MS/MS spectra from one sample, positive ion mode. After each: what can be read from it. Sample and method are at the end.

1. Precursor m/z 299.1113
[268.070,44]
[259.065,58]
[251.091,34] [C13H15O5+]
[223.055,43]
[209.081,41] [C11H13O4+]
[197.081,20] [C10H13O4+]
[194.058,100]
[192.078,25]
[185.081,75] [C9H13O4+]
[153.055,21] [C8H9O3+]
ID: Ion formula C14H19O7+; adduct and structure open. It comes off at 104 s.

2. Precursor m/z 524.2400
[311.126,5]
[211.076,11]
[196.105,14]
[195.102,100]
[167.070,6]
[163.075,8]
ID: Unassigned. It comes off at 106 s.

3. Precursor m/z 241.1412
[241.141,100] [C13H21O4+ precursor]
[223.133,8] [C13H19O3+]
[217.960,8]
[205.122,9] [C13H17O2+]
[194.944,8]
[165.091,9] [C10H13O2+]
[123.081,18] [C8H11O+]
[109.065,10] [C7H9O+]
[99.044,25] [C5H7O2+]
[95.049,19] [C6H7O+]
ID: Ion formula C13H21O4+; adduct and structure open. It comes off at 106 s.
Possible structures for C13H20O4 [M+H]+ (probability): 0.10 tridecane-2,5,8,11-tetrone, CCC(=O)CCC(=O)CCC(=O)CCC(C)=O; 0.06 tridecane-2,5,8,12-tetrone, CC(=O)CCCC(=O)CCC(=O)CCC(C)=O; 0.06 tridecane-2,5,9,12-tetrone, CC(=O)CCC(=O)CCCC(=O)CCC(C)=O; 0.78 not listed

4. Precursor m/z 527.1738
[527.174,100] [C22H32NaO13+ precursor]
[467.151,5] [C20H28NaO11+]
[465.173,11] [C21H30NaO10+]
[383.131,6]
[329.083,13] [C12H18NaO9+]
[267.088,3] [C13H15O6+]
[251.089,4] [C11H16NaO5+]
[221.078,9] [C10H14NaO4+]
[220.071,17]
[185.042,7] [C6H10NaO5+]
ID: C22H32NaO13+; most likely C22H32O13 as [M+Na]+. No structure assigned. It comes off at 114 s.
Possible structures for C22H32O13 [M+Na]+ (probability): 0.10 COc1cc(CCO)cc(OC)c1OC1OC(COC(=O)CC(C)(O)CC(=O)O)C(O)C(O)C1O (in silico); 0.04 COc1cc(CC(O)CO)ccc1OC1OC(COC(=O)CC(C)(O)CC(=O)O)C(O)C(O)C1O (in silico); 0.86 not listed

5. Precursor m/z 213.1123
[213.113,7] [C11H17O4+ precursor]
[195.102,22] [C11H15O3+]
[168.074,12]
[167.070,100] [C9H11O3+]
[163.075,31] [C10H11O2+]
[155.070,7] [C8H11O3+]
[135.081,15] [C9H11O+]
[107.086,6] [C8H11+]
[107.049,41] [C7H7O+]
[88.076,6]
ID: Ion formula C11H17O4+; adduct and structure open. It comes off at 116 s.

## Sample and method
Sample origin: Homo sapiens
Instrument: Q Exactive
Preparation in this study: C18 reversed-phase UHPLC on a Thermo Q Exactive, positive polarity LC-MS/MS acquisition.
Run details: method: C18 RP-UHPLC, positive mode, Q Exactive; material: feces
Study: ONR HumanStudy
